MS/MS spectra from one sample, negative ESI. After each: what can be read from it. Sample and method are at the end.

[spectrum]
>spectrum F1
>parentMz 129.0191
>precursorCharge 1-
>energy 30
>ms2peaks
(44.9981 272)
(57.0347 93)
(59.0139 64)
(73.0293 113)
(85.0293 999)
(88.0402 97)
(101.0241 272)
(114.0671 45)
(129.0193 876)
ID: Ion formula C5H5O4-; adduct and structure open. Possibly formed in the source. Eluted at 2.2 min.
Annotated peaks: 44.9981 CHO2- (loss of C4H4O2) | 57.0347 C3H5O- (loss of C2O3) | 59.0139 C2H3O2- (loss of C3H2O2) | 73.0293 C3H5O2- (loss of C2O2) | 85.0293 C4H5O2- (loss of CO2) | 101.0241 C4H5O3- (loss of CO) | 129.0193 precursor

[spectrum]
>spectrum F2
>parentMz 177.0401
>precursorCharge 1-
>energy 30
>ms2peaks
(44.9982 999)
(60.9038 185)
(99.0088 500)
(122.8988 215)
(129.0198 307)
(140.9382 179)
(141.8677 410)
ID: Ion formula C6H9O6-; adduct and structure open. Eluted at 2.3 min.
Annotated peaks: 44.9982 CHO2- | 99.0088 C4H3O3- (loss of C2H6O3) | 129.0198 C5H5O4- (loss of CH4O2)

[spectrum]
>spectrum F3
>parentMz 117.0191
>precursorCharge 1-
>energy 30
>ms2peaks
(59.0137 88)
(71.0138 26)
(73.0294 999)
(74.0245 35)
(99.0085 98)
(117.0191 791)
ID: Ion formula C4H5O4-; adduct and structure open. Eluted at 2.3 min.
Annotated peaks: 59.0137 C2H3O2- (loss of C2H2O2) | 73.0294 C3H5O2- (loss of CO2) | 99.0085 C4H3O3- (loss of H2O) | 117.0191 precursor

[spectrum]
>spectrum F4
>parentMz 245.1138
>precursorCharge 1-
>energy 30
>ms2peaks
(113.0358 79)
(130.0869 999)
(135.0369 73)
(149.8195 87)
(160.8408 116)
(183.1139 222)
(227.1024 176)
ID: Ion C10H17N2O5-, likely [M-H]- of C10H18N2O5; structure open. Likely class: Carboxylic acids and derivatives. Eluted at 2.3 min.
Annotated peaks: 113.0358 C4H5N2O2- | 130.0869 C6H12NO2- | 183.1139 C9H15N2O2- (loss of CH2O3) | 227.1024 C10H15N2O4- (loss of H2O)
Ranked candidates for C10H18N2O5 [M-H]-: 0.16 aspartylleucine, CC(C)CC(NC(=O)C(N)CC(=O)O)C(=O)O | 0.14 Asp-Ile, CCC(C)C(NC(=O)C(N)CC(=O)O)C(=O)O | 0.70 none of these

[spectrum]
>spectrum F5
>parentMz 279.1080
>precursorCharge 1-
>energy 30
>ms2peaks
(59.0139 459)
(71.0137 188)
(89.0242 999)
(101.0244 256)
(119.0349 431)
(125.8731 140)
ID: Ion formula C11H19O8-; adduct and structure open. Eluted at 2.3 min.
Annotated peaks: 59.0139 C2H3O2- | 71.0137 C3H3O2- | 89.0242 C3H5O3- | 101.0244 C4H5O3- | 119.0349 C4H7O4-

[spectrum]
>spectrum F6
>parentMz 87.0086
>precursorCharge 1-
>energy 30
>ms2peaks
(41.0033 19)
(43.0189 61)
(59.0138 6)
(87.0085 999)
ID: Ion formula C3H3O3-; adduct and structure open. Eluted at 2.3 min.
Annotated peaks: 41.0033 C2HO- (loss of CH2O2) | 43.0189 C2H3O- (loss of CO2) | 59.0138 C2H3O2- (loss of CO) | 87.0085 precursor

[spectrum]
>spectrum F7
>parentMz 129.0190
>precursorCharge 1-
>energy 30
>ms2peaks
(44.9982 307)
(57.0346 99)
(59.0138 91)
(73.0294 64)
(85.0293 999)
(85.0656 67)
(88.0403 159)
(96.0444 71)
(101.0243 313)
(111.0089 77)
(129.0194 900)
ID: Ion formula C5H5O4-; adduct and structure open. Possibly formed in the source. Eluted at 2.3 min.
Annotated peaks: 44.9982 CHO2- (loss of C4H4O2) | 57.0346 C3H5O- (loss of C2O3) | 59.0138 C2H3O2- (loss of C3H2O2) | 73.0294 C3H5O2- (loss of C2O2) | 85.0293 C4H5O2- (loss of CO2) | 101.0243 C4H5O3- (loss of CO) | 111.0089 C5H3O3- (loss of H2O) | 129.0194 precursor

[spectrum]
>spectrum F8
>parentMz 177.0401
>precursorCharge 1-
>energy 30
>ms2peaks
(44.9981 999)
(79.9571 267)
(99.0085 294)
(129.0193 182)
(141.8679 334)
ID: Ion formula C6H9O6-; adduct and structure open. Eluted at 2.3 min.
Annotated peaks: 44.9981 CHO2- | 99.0085 C4H3O3- (loss of C2H6O3) | 129.0193 C5H5O4- (loss of CH4O2)

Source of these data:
Sample origin: Mus musculus
Mass spectrometer: Thermo Orbitrap Exploris 120
Material: ileal contents
Extract: 80% methanol-water
Strain: C57BL/6J
Treatment: sodium fluoride (gavage)
Time: 8 weeks
Dose: 12 mg/kg
Dataset: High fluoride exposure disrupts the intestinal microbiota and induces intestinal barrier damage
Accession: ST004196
